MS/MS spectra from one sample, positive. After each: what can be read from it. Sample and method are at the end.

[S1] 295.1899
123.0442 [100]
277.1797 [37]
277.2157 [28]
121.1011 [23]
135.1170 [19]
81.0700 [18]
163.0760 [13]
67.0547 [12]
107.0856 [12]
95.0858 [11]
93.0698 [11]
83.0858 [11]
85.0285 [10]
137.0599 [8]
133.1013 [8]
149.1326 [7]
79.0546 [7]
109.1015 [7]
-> C17H27O4+; most likely C17H26O4 as [M+H]+. No structure assigned. (p = 0.88). RT = 303 s.
Candidates for C17H26O4 [M+H]+, with the chance of each: O=C(O)CCCCCCCCCCc1cc(O)cc(O)c1 (in silico) 0.17; 11-(3,4-dihydroxyphenyl)undecanoic acid, O=C(O)CCCCCCCCCCc1ccc(O)c(O)c1 0.08; none of these 0.75
Fragment ions: m/z 277.1797 C17H25O3+ loss of H2O; m/z 163.0760 C10H11O2+ loss of C7H16O2; m/z 149.1326 C11H17+ loss of C6H10O4; m/z 137.0599 C8H9O2+ loss of C9H18O2; m/z 135.1170 C10H15+ loss of C7H12O4; m/z 133.1013 C10H13+ loss of C7H14O4; m/z 123.0442 C7H7O2+ loss of C10H20O2; m/z 121.1011 C9H13+ loss of C8H14O4; m/z 109.1015 C8H13+ loss of C9H14O4; m/z 107.0856 C8H11+ loss of C9H16O4; m/z 95.0858 C7H11+; m/z 93.0698 C7H9+; m/z 85.0285 C4H5O2+; m/z 83.0858 C6H11+; m/z 81.0700 C6H9+; m/z 79.0546 C6H7+; m/z 67.0547 C5H7+

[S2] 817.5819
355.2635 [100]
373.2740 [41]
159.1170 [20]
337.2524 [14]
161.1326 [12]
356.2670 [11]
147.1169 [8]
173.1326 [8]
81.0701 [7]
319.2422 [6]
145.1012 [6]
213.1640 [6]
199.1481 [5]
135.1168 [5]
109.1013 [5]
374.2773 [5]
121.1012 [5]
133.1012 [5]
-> Composition C48H81O10+; not identified further. Likely class: Steroids and steroid derivatives. (p = 1.00). RT = 270 s.
Candidates for C24H40O5 [2M+H]+, with the chance of each: Muricholic acid, CC(CCC(=O)O)C1CCC2C3C(O)C(O)C4CC(O)CCC4(C)C3CCC12C 0.30; none of these 0.70
Fragment ions: m/z 373.2740 C24H37O3+; m/z 355.2635 C24H35O2+; m/z 337.2524 C24H33O+; m/z 319.2422 C24H31+; m/z 213.1640 C16H21+; m/z 199.1481 C15H19+; m/z 173.1326 C13H17+; m/z 161.1326 C12H17+; m/z 159.1170 C12H15+; m/z 147.1169 C11H15+; m/z 145.1012 C11H13+; m/z 135.1168 C10H15+; m/z 133.1012 C10H13+; m/z 121.1012 C9H13+; m/z 109.1013 C8H13+; m/z 81.0701 C6H9+

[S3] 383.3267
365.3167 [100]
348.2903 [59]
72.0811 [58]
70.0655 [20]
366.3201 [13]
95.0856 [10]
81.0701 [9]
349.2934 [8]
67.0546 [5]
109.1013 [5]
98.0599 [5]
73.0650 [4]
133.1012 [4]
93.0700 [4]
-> C22H43N2O3+; most likely C22H42N2O3 as [M+H]+. No structure assigned. (p = 0.98). RT = 276 s.
Fragment ions: m/z 365.3167 C22H41N2O2+ loss of H2O; m/z 348.2903 C22H38NO2+ loss of H2O + NH3; m/z 133.1012 C10H13+; m/z 109.1013 C8H13+; m/z 98.0599 C5H8NO+; m/z 95.0856 C7H11+; m/z 93.0700 C7H9+; m/z 81.0701 C6H9+; m/z 73.0650 C4H9O+; m/z 72.0811 C4H10N+; m/z 70.0655 C4H8N+; m/z 67.0546 C5H7+

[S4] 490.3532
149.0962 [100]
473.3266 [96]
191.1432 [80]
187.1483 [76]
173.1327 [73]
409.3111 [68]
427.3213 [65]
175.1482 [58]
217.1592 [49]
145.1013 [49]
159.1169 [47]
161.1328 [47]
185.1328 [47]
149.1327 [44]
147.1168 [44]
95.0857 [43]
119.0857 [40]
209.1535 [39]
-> Composition C29H48NO5+; not identified further. (p = 0.96). RT = 291 s.
Fragment ions: m/z 473.3266 C29H45O5+ loss of NH3; m/z 427.3213 C28H43O3+ loss of CH5NO2; m/z 409.3111 C28H41O2+ loss of CH7NO3; m/z 217.1592 C15H21O+; m/z 209.1535 C13H21O2+; m/z 191.1432 C13H19O+; m/z 187.1483 C14H19+; m/z 185.1328 C14H17+; m/z 175.1482 C13H19+; m/z 173.1327 C13H17+; m/z 161.1328 C12H17+; m/z 159.1169 C12H15+; m/z 149.1327 C11H17+; m/z 149.0962 C10H13O+; m/z 147.1168 C11H15+; m/z 145.1013 C11H13+; m/z 119.0857 C9H11+; m/z 95.0857 C7H11+

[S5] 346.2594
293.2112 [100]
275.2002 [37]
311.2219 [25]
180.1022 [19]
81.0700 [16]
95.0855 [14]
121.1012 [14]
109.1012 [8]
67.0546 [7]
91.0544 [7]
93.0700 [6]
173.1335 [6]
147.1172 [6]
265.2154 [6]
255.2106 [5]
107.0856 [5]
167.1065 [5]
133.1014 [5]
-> C18H36NO5+; most likely C18H32O5 as [M+NH4]+. No structure assigned. Likely class: Fatty Acyls. (p = 0.95). RT = 311 s.
Fragment ions: m/z 311.2219 C18H31O4+ loss of H2O + NH3; m/z 293.2112 C18H29O3+ loss of 2 H2O + NH3; m/z 275.2002 C18H27O2+ loss of H9NO3; m/z 265.2154 C17H29O2+ loss of CH7NO3; m/z 180.1022 C10H14NO2+ loss of C8H22O3; m/z 173.1335 C13H17+ loss of C5H19NO5; m/z 167.1065 C10H15O2+ loss of C8H21NO3; m/z 147.1172 C11H15+ loss of C7H21NO5; m/z 133.1014 C10H13+; m/z 121.1012 C9H13+; m/z 109.1012 C8H13+; m/z 107.0856 C8H11+; m/z 95.0855 C7H11+; m/z 93.0700 C7H9+; m/z 91.0544 C7H7+; m/z 81.0700 C6H9+; m/z 67.0546 C5H7+

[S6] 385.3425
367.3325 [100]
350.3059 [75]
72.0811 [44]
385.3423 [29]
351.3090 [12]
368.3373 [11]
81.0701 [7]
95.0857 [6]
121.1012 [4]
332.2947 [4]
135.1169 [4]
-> C22H45N2O3+; most likely C22H44N2O3 as [M+H]+. No structure assigned. (p = 0.98). RT = 293 s.
Fragment ions: m/z 385.3423 C22H45N2O3+ precursor; m/z 367.3325 C22H43N2O2+ loss of H2O; m/z 350.3059 C22H40NO2+ loss of H2O + NH3; m/z 332.2947 C22H38NO+ loss of 2 H2O + NH3; m/z 135.1169 C10H15+; m/z 121.1012 C9H13+; m/z 95.0857 C7H11+; m/z 81.0701 C6H9+; m/z 72.0811 C4H10N+

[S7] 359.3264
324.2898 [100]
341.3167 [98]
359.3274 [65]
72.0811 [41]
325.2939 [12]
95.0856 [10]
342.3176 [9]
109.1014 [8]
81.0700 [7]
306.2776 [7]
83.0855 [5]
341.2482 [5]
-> C20H43N2O3+; most likely C20H42N2O3 as [M+H]+. No structure assigned. (p = 1.00). RT = 278 s.
Candidates for C20H42N2O3 [M+H]+, with the chance of each: NCCCCNC(=O)CCCCCCCCC(O)CCCCCCO (in silico) 0.09; NCCCCNC(=O)CCCCCCCC(O)CCCCCCCO (in silico) 0.07; none of these 0.84
Fragment ions: m/z 359.3274 C20H43N2O3+ precursor; m/z 341.3167 C20H41N2O2+ loss of H2O; m/z 324.2898 C20H38NO2+ loss of H2O + NH3; m/z 109.1014 C8H13+; m/z 95.0856 C7H11+; m/z 83.0855 C6H11+; m/z 81.0700 C6H9+; m/z 72.0811 C4H10N+

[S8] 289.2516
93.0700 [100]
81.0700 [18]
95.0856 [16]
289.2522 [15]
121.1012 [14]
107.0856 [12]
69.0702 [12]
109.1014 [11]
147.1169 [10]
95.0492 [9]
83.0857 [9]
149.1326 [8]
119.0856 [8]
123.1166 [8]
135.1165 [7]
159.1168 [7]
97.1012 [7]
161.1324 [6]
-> Composition C20H33O+; not identified further. Likely class: Prenol lipids. (p = 1.00). RT = 272 s.
Fragment ions: m/z 289.2522 C20H33O+ precursor; m/z 161.1324 C12H17+ loss of C8H16O; m/z 159.1168 C12H15+ loss of C8H18O; m/z 149.1326 C11H17+ loss of C9H16O; m/z 147.1169 C11H15+ loss of C9H18O; m/z 135.1165 C10H15+ loss of C10H18O; m/z 123.1166 C9H15+ loss of C11H18O; m/z 121.1012 C9H13+ loss of C11H20O; m/z 119.0856 C9H11+ loss of C11H22O; m/z 109.1014 C8H13+ loss of C12H20O; m/z 107.0856 C8H11+ loss of C12H22O; m/z 97.1012 C7H13+ loss of C13H20O; m/z 95.0856 C7H11+ loss of C13H22O; m/z 95.0492 C6H7O+ loss of C14H26; m/z 93.0700 C7H9+ loss of C13H24O; m/z 83.0857 C6H11+; m/z 81.0700 C6H9+; m/z 69.0702 C5H9+

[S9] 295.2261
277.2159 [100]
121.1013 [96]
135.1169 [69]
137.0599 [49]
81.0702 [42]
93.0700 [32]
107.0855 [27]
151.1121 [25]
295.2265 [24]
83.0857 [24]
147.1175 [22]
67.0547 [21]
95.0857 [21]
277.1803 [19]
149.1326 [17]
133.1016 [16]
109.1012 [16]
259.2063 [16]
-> Composition C18H31O3+; not identified further. (p = 1.00). RT = 300 s.
Fragment ions: m/z 295.2265 C18H31O3+ precursor; m/z 277.2159 C18H29O2+ loss of H2O; m/z 259.2063 C18H27O+ loss of 2 H2O; m/z 151.1121 C10H15O+ loss of C8H16O2; m/z 149.1326 C11H17+ loss of C7H14O3; m/z 147.1175 C11H15+ loss of C7H16O3; m/z 137.0599 C8H9O2+ loss of C10H22O; m/z 135.1169 C10H15+ loss of C8H16O3; m/z 133.1016 C10H13+ loss of C8H18O3; m/z 121.1013 C9H13+ loss of C9H18O3; m/z 109.1012 C8H13+ loss of C10H18O3; m/z 107.0855 C8H11+ loss of C10H20O3; m/z 95.0857 C7H11+; m/z 93.0700 C7H9+; m/z 83.0857 C6H11+; m/z 81.0702 C6H9+; m/z 67.0547 C5H7+

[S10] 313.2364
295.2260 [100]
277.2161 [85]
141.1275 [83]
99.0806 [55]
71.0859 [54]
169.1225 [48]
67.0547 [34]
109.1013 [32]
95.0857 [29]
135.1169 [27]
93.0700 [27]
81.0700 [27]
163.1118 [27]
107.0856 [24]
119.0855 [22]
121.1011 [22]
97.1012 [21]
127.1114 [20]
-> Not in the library, but it fragments like FA 18:2;O offset by +15.9949 = +O. Formula C18H32O4, [M+H]+. The link is tentative. RT = 288 s.
Fragment ions: m/z 295.2260 C18H31O3+ loss of H2O; m/z 277.2161 C18H29O2+ loss of 2 H2O; m/z 169.1225 C10H17O2+ loss of C8H16O2; m/z 163.1118 C11H15O+ loss of C7H18O3; m/z 135.1169 C10H15+ loss of C8H18O4; m/z 127.1114 C8H15O+ loss of C10H18O3; m/z 121.1011 C9H13+ loss of C9H20O4; m/z 119.0855 C9H11+ loss of C9H22O4; m/z 109.1013 C8H13+; m/z 107.0856 C8H11+; m/z 99.0806 C6H11O+; m/z 97.1012 C7H13+; m/z 95.0857 C7H11+; m/z 93.0700 C7H9+; m/z 81.0700 C6H9+; m/z 71.0859 C5H11+; m/z 67.0547 C5H7+

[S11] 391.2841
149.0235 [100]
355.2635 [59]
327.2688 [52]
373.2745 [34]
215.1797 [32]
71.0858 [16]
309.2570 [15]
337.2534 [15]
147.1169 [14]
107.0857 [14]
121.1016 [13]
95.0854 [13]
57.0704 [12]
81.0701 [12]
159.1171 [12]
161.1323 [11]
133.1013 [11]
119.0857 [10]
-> Composition C24H39O4+; not identified further. Likely class: Steroids and steroid derivatives. (p = 1.00). RT = 306 s.
Fragment ions: m/z 373.2745 C24H37O3+ loss of H2O; m/z 355.2635 C24H35O2+ loss of 2 H2O; m/z 337.2534 C24H33O+ loss of 3 H2O; m/z 327.2688 C23H35O+ loss of CH2O2 + H2O; m/z 309.2570 C23H33+ loss of CH6O4; m/z 215.1797 C16H23+ loss of C8H16O4; m/z 161.1323 C12H17+; m/z 159.1171 C12H15+; m/z 149.0235 C8H5O3+; m/z 147.1169 C11H15+; m/z 133.1013 C10H13+; m/z 121.1016 C9H13+; m/z 119.0857 C9H11+; m/z 107.0857 C8H11+; m/z 95.0854 C7H11+; m/z 81.0701 C6H9+; m/z 71.0858 C5H11+; m/z 57.0704 C4H9+

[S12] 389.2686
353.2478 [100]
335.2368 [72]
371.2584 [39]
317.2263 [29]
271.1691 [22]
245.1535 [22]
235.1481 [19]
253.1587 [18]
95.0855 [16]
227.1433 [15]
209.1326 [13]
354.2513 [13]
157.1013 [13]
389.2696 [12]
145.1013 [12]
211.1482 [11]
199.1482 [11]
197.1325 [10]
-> Composition C24H37O4+; not identified further. Likely class: Steroids and steroid derivatives. (p = 1.00). RT = 275 s.
Fragment ions: m/z 389.2696 C24H37O4+ precursor; m/z 371.2584 C24H35O3+ loss of H2O; m/z 353.2478 C24H33O2+ loss of 2 H2O; m/z 335.2368 C24H31O+ loss of 3 H2O; m/z 317.2263 C24H29+ loss of H8O4; m/z 271.1691 C18H23O2+ loss of C6H14O2; m/z 245.1535 C16H21O2+ loss of C8H16O2; m/z 227.1433 C16H19O+ loss of C8H18O3; m/z 211.1482 C16H19+ loss of C8H18O4; m/z 209.1326 C16H17+ loss of C8H20O4; m/z 199.1482 C15H19+ loss of C9H18O4; m/z 197.1325 C15H17+ loss of C9H20O4; m/z 157.1013 C12H13+; m/z 145.1013 C11H13+; m/z 95.0855 C7H11+

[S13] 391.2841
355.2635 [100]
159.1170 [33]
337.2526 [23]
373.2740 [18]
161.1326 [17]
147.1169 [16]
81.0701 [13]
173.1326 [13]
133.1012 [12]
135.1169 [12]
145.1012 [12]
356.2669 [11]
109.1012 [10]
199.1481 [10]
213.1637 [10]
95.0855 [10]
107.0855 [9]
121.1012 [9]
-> C24H39O4+; most likely C24H38O4 as [M+H]+. No structure assigned. Likely class: Steroids and steroid derivatives. (p = 0.81). RT = 270 s.
Candidates for C24H38O4 [M+H]+, with the chance of each: CC(CCC(=O)O)C1CCC2C3CC(=O)C4CC(O)CCC4(C)C3CCC12C 0.09; 3beta,7beta-Dihydroxychol-5-en-24-oic Acid, CC(CCC(=O)O)C1CCC2C3C(O)C=C4CC(O)CCC4(C)C3CCC12C 0.05; none of these 0.86
Fragment ions: m/z 373.2740 C24H37O3+ loss of H2O; m/z 355.2635 C24H35O2+ loss of 2 H2O; m/z 337.2526 C24H33O+ loss of 3 H2O; m/z 213.1637 C16H21+ loss of C8H18O4; m/z 199.1481 C15H19+ loss of C9H20O4; m/z 173.1326 C13H17+; m/z 161.1326 C12H17+; m/z 159.1170 C12H15+; m/z 147.1169 C11H15+; m/z 145.1012 C11H13+; m/z 135.1169 C10H15+; m/z 133.1012 C10H13+; m/z 121.1012 C9H13+; m/z 109.1012 C8H13+; m/z 107.0855 C8H11+; m/z 95.0855 C7H11+; m/z 81.0701 C6H9+

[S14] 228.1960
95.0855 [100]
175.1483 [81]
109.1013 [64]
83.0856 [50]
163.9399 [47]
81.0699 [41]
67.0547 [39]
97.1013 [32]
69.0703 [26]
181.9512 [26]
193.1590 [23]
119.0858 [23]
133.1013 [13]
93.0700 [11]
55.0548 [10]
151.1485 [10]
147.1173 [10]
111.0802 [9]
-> Composition C13H26NO2+; not identified further. (p = 1.00). RT = 284 s.
Fragment ions: m/z 193.1590 C13H21O+ loss of H2O + NH3; m/z 175.1483 C13H19+ loss of 2 H2O + NH3; m/z 151.1485 C11H19+ loss of C2H7NO2; m/z 147.1173 C11H15+ loss of C2H11NO2; m/z 133.1013 C10H13+ loss of C3H13NO2; m/z 119.0858 C9H11+ loss of C4H15NO2; m/z 111.0802 C7H11O+ loss of C6H15NO; m/z 109.1013 C8H13+ loss of C5H13NO2; m/z 97.1013 C7H13+ loss of C6H13NO2; m/z 95.0855 C7H11+ loss of C6H15NO2; m/z 93.0700 C7H9+ loss of C6H17NO2; m/z 83.0856 C6H11+ loss of C7H15NO2; m/z 81.0699 C6H9+ loss of C7H17NO2; m/z 69.0703 C5H9+ loss of C8H17NO2; m/z 67.0547 C5H7+ loss of C8H19NO2; m/z 55.0548 C4H7+ loss of C9H19NO2

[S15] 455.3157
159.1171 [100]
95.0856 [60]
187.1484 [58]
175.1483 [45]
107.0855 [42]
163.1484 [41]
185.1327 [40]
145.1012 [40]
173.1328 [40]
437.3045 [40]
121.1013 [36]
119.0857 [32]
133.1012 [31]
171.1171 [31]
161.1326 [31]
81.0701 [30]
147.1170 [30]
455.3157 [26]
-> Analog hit: Asiatic Acid | CC1CCC2(C(=O)O)CCC3(C)C(=CCC4C5(C)CC(O)C(O)C(C)(CO)C5CCC43C)C2C1C | [M+H-H2O]+ | delta -16.0313 | -CH4. Ion formula C29H43O4+. The link is tentative. RT = 292 s.
Fragment ions: m/z 455.3157 C29H43O4+ precursor; m/z 437.3045 C29H41O3+ loss of H2O; m/z 187.1484 C14H19+; m/z 185.1327 C14H17+; m/z 175.1483 C13H19+; m/z 173.1328 C13H17+; m/z 171.1171 C13H15+; m/z 163.1484 C12H19+; m/z 161.1326 C12H17+; m/z 159.1171 C12H15+; m/z 147.1170 C11H15+; m/z 145.1012 C11H13+; m/z 133.1012 C10H13+; m/z 121.1013 C9H13+; m/z 119.0857 C9H11+; m/z 107.0855 C8H11+; m/z 95.0856 C7H11+; m/z 81.0701 C6H9+

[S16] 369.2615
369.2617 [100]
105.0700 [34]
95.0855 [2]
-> C19H38NaO5+; most likely C19H38O5 as [M+Na]+. No structure assigned. Likely class: Fatty Acyls. Another ion of the same compound would help confirm this. (p = 0.91). RT = 302 s.
Fragment ions: m/z 369.2617 C19H38NaO5+ precursor; m/z 105.0700 C8H9+; m/z 95.0855 C7H11+

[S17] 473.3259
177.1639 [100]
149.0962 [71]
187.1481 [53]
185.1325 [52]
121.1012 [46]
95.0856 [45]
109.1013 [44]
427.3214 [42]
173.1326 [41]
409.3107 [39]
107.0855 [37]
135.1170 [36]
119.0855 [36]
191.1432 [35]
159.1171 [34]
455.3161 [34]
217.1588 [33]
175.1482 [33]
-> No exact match. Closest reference: Platanic acid, CC(=O)C1CCC2(C(=O)O)CCC3(C)C(CCC4C5(C)CCC(O)C(C)(C)C5CCC43C)C12 ([M+H]+ 459.3469), shifted by +13.9793 (+O -H2). So [M+H]+ of C29H44O5. Most simply CH2 oxidized to a carbonyl, position undetermined. The link is tentative. RT = 314 s.
Fragment ions: m/z 455.3161 C29H43O4+ loss of H2O; m/z 427.3214 C28H43O3+ loss of CH2O2; m/z 409.3107 C28H41O2+ loss of CH2O2 + H2O; m/z 217.1588 C15H21O+; m/z 191.1432 C13H19O+; m/z 187.1481 C14H19+; m/z 185.1325 C14H17+; m/z 177.1639 C13H21+; m/z 175.1482 C13H19+; m/z 173.1326 C13H17+; m/z 159.1171 C12H15+; m/z 149.0962 C10H13O+; m/z 135.1170 C10H15+; m/z 121.1012 C9H13+; m/z 119.0855 C9H11+; m/z 109.1013 C8H13+; m/z 107.0855 C8H11+; m/z 95.0856 C7H11+

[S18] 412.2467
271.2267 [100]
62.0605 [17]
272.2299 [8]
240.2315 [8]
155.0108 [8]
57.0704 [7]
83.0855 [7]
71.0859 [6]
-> LPE 13:0, C18H38NO7P, [M+H]+; lysophosphatidylethanolamine by its class-specific fragments. RT = 314 s.
Fragment ions: m/z 271.2267 C16H31O3+ loss of C2H8NO4P; m/z 240.2315 C15H30NO+ loss of C3H9O6P; m/z 155.0108 C3H8O5P+; m/z 83.0855 C6H11+; m/z 71.0859 C5H11+; m/z 62.0605 C2H8NO+; m/z 57.0704 C4H9+

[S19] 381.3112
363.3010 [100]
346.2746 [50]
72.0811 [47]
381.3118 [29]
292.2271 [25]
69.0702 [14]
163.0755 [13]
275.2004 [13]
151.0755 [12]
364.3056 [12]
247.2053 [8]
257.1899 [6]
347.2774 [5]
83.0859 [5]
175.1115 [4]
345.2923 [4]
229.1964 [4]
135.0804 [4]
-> C22H41N2O3+; most likely C22H40N2O3 as [M+H]+. No structure assigned. (p = 0.95). RT = 289 s.
Fragment ions: m/z 381.3118 C22H41N2O3+ precursor; m/z 363.3010 C22H39N2O2+ loss of H2O; m/z 346.2746 C22H36NO2+ loss of H2O + NH3; m/z 292.2271 C18H30NO2+ loss of C4H11NO; m/z 247.2053 C17H27O+ loss of C5H14N2O2; m/z 175.1115 C12H15O+; m/z 163.0755 C10H11O2+; m/z 151.0755 C9H11O2+; m/z 135.0804 C9H11O+; m/z 83.0859 C6H11+; m/z 72.0811 C4H10N+; m/z 69.0702 C5H9+

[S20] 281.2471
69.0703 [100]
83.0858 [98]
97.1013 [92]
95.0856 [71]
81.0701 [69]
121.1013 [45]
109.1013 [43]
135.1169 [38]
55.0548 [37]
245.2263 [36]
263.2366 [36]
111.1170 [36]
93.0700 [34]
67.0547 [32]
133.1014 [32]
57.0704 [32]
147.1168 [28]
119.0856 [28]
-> Composition C18H33O2+; not identified further. Likely class: Fatty Acyls. (p = 1.00). RT = 308 s.
Fragment ions: m/z 263.2366 C18H31O+ loss of H2O; m/z 245.2263 C18H29+ loss of 2 H2O; m/z 147.1168 C11H15+ loss of C7H18O2; m/z 135.1169 C10H15+ loss of C8H18O2; m/z 133.1014 C10H13+ loss of C8H20O2; m/z 121.1013 C9H13+ loss of C9H20O2; m/z 119.0856 C9H11+ loss of C9H22O2; m/z 111.1170 C8H15+ loss of C10H18O2; m/z 109.1013 C8H13+ loss of C10H20O2; m/z 97.1013 C7H13+ loss of C11H20O2; m/z 95.0856 C7H11+ loss of C11H22O2; m/z 93.0700 C7H9+ loss of C11H24O2; m/z 83.0858 C6H11+ loss of C12H22O2; m/z 81.0701 C6H9+; m/z 69.0703 C5H9+; m/z 67.0547 C5H7+; m/z 57.0704 C4H9+; m/z 55.0548 C4H7+

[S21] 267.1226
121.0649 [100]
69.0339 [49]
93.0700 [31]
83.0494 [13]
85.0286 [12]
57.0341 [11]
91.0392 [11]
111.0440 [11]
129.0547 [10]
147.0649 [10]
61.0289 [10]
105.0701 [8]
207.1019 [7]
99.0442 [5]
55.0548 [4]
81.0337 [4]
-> Composition C14H19O5+; not identified further. (p = 1.00). RT = 302 s.
Candidates for C14H20O6 [M+H-H2O]+, with the chance of each: Cc1ccc(C2OC(CO)C(O)C(C(O)CO)O2)cc1 0.06; Cc1ccc(C2OCC(O)C(C(O)C(O)CO)O2)cc1 0.06; none of these 0.88
Fragment ions: m/z 207.1019 C12H15O3+ loss of C2H4O2; m/z 147.0649 C6H11O4+ loss of C8H8O; m/z 129.0547 C6H9O3+ loss of C8H10O2; m/z 121.0649 C8H9O+ loss of C6H10O4; m/z 111.0440 C6H7O2+ loss of C8H12O3; m/z 105.0701 C8H9+ loss of C6H10O5; m/z 99.0442 C5H7O2+ loss of C9H12O3; m/z 93.0700 C7H9+ loss of C7H10O5; m/z 91.0392 C3H7O3+ loss of C11H12O2; m/z 85.0286 C4H5O2+ loss of C10H14O3; m/z 83.0494 C5H7O+ loss of C9H12O4; m/z 81.0337 C5H5O+ loss of C9H14O4; m/z 69.0339 C4H5O+ loss of C10H14O4; m/z 61.0289 C2H5O2+; m/z 57.0341 C3H5O+; m/z 55.0548 C4H7+

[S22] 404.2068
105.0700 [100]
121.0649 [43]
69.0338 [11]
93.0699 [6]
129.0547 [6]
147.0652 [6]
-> C22H30NO6+; most likely C22H26O6 as [M+NH4]+. No structure assigned. (p = 0.98). RT = 302 s.
Candidates for C22H26O6 [M+NH4]+, with the chance of each: Cc1ccc(C2OC3COC(c4ccc(C)cc4)OC3C(C(O)CO)O2)cc1 0.47; Cc1ccc(C2OCC(C(O)C(O)C3COC(c4ccc(C)cc4)O3)O2)cc1 0.09; Cc1ccccc1C1OC2COC(c3ccccc3C)OC2C(C(O)CO)O1 0.04; Cc1ccc(C2OCC(C3OC(c4ccc(C)cc4)OC3C(O)CO)O2)cc1 0.03; none of these 0.37
Fragment ions: m/z 147.0652 C6H11O4+; m/z 129.0547 C6H9O3+; m/z 121.0649 C8H9O+; m/z 105.0700 C8H9+; m/z 93.0699 C7H9+; m/z 69.0338 C4H5O+

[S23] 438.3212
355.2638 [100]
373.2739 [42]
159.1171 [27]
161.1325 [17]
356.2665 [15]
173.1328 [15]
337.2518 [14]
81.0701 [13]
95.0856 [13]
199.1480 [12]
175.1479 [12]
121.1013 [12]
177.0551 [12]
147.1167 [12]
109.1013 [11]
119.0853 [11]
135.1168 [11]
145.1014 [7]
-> Best ion formula, uncertain: C25H44NO5+. (p = 0.59). RT = 272 s.
Fragment ions: m/z 373.2739 C24H37O3+ loss of CH7NO2; m/z 355.2638 C24H35O2+ loss of CH9NO3; m/z 337.2518 C24H33O+ loss of CH11NO4; m/z 199.1480 C15H19+; m/z 177.0551 C10H9O3+; m/z 175.1479 C13H19+; m/z 173.1328 C13H17+; m/z 161.1325 C12H17+; m/z 159.1171 C12H15+; m/z 147.1167 C11H15+; m/z 145.1014 C11H13+; m/z 135.1168 C10H15+; m/z 121.1013 C9H13+; m/z 119.0853 C9H11+; m/z 109.1013 C8H13+; m/z 95.0856 C7H11+; m/z 81.0701 C6H9+

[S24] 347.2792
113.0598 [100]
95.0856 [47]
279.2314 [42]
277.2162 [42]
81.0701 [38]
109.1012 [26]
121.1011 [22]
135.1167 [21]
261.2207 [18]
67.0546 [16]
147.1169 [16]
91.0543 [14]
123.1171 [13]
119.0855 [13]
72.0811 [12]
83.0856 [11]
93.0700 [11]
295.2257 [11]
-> C19H39O5+; most likely C19H38O5 as [M+H]+. No structure assigned. Likely class: Fatty Acyls. (p = 0.98). RT = 302 s.
Fragment ions: m/z 295.2257 C18H31O3+ loss of CH8O2; m/z 279.2314 C18H31O2+ loss of CH8O3; m/z 277.2162 C18H29O2+ loss of CH10O3; m/z 261.2207 C18H29O+ loss of CH10O4; m/z 147.1169 C11H15+; m/z 135.1167 C10H15+; m/z 123.1171 C9H15+; m/z 121.1011 C9H13+; m/z 119.0855 C9H11+; m/z 113.0598 C6H9O2+; m/z 109.1012 C8H13+; m/z 95.0856 C7H11+; m/z 93.0700 C7H9+; m/z 91.0543 C7H7+; m/z 83.0856 C6H11+; m/z 81.0701 C6H9+; m/z 67.0546 C5H7+

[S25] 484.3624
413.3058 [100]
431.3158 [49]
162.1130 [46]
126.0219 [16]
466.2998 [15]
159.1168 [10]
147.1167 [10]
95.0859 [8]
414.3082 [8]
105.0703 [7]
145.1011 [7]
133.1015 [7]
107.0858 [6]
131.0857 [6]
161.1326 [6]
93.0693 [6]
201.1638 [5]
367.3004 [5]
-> Composition C27H50NO6+; not identified further. Likely class: Steroids and steroid derivatives. (p = 1.00). RT = 313 s.
Fragment ions: m/z 431.3158 C27H43O4+ loss of 2 H2O + NH3; m/z 413.3058 C27H41O3+ loss of H9NO3; m/z 367.3004 C26H39O+ loss of CH11NO5; m/z 201.1638 C15H21+; m/z 162.1130 C7H16NO3+; m/z 161.1326 C12H17+; m/z 159.1168 C12H15+; m/z 147.1167 C11H15+; m/z 145.1011 C11H13+; m/z 133.1015 C10H13+; m/z 131.0857 C10H11+; m/z 107.0858 C8H11+; m/z 105.0703 C8H9+; m/z 95.0859 C7H11+; m/z 93.0693 C7H9+

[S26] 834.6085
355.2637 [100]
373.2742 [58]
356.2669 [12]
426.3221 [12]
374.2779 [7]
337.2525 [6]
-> Composition C48H84NO10+; not identified further. (p = 0.95). RT = 296 s.
Fragment ions: m/z 426.3221 C24H44NO5+; m/z 373.2742 C24H37O3+; m/z 355.2637 C24H35O2+; m/z 337.2525 C24H33O+

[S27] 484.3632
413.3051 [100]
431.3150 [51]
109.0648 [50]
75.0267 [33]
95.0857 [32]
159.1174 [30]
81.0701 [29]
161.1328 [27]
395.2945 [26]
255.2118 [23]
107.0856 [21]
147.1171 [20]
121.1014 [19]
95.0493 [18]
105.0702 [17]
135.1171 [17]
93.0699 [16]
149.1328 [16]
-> C27H50NO6+; most likely C27H46O6 as [M+NH4]+. No structure assigned. Likely class: Steroids and steroid derivatives. (p = 0.97). RT = 278 s.
Fragment ions: m/z 431.3150 C27H43O4+ loss of 2 H2O + NH3; m/z 413.3051 C27H41O3+ loss of H9NO3; m/z 395.2945 C27H39O2+ loss of H11NO4; m/z 255.2118 C19H27+; m/z 161.1328 C12H17+; m/z 159.1174 C12H15+; m/z 149.1328 C11H17+; m/z 147.1171 C11H15+; m/z 135.1171 C10H15+; m/z 121.1014 C9H13+; m/z 109.0648 C7H9O+; m/z 107.0856 C8H11+; m/z 105.0702 C8H9+; m/z 95.0857 C7H11+; m/z 95.0493 C6H7O+; m/z 93.0699 C7H9+; m/z 81.0701 C6H9+

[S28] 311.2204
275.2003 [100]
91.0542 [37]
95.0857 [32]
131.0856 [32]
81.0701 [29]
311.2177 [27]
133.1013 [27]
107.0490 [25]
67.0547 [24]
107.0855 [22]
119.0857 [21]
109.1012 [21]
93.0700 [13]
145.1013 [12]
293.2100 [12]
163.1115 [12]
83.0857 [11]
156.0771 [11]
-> Composition C18H31O4+; not identified further. Likely class: Fatty Acyls. (p = 1.00). RT = 284 s.
Fragment ions: m/z 293.2100 C18H29O3+ loss of H2O; m/z 275.2003 C18H27O2+ loss of 2 H2O; m/z 163.1115 C11H15O+ loss of C7H16O3; m/z 145.1013 C11H13+ loss of C7H18O4; m/z 133.1013 C10H13+ loss of C8H18O4; m/z 131.0856 C10H11+ loss of C8H20O4; m/z 119.0857 C9H11+ loss of C9H20O4; m/z 109.1012 C8H13+; m/z 107.0855 C8H11+; m/z 107.0490 C7H7O+; m/z 95.0857 C7H11+; m/z 93.0700 C7H9+; m/z 91.0542 C7H7+; m/z 83.0857 C6H11+; m/z 81.0701 C6H9+; m/z 67.0547 C5H7+

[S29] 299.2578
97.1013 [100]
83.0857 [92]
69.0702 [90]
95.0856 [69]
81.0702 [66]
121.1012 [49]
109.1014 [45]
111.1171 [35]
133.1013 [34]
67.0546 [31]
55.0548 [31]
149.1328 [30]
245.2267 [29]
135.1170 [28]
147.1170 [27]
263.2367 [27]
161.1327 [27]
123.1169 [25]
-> Composition C18H35O3+; not identified further. (p = 1.00). RT = 308 s.
Fragment ions: m/z 263.2367 C18H31O+ loss of 2 H2O; m/z 245.2267 C18H29+ loss of 3 H2O; m/z 161.1327 C12H17+ loss of C6H18O3; m/z 149.1328 C11H17+ loss of C7H18O3; m/z 147.1170 C11H15+ loss of C7H20O3; m/z 135.1170 C10H15+ loss of C8H20O3; m/z 133.1013 C10H13+ loss of C8H22O3; m/z 123.1169 C9H15+ loss of C9H20O3; m/z 121.1012 C9H13+ loss of C9H22O3; m/z 111.1171 C8H15+ loss of C10H20O3; m/z 109.1014 C8H13+ loss of C10H22O3; m/z 97.1013 C7H13+; m/z 95.0856 C7H11+; m/z 83.0857 C6H11+; m/z 81.0702 C6H9+; m/z 69.0702 C5H9+; m/z 67.0546 C5H7+; m/z 55.0548 C4H7+
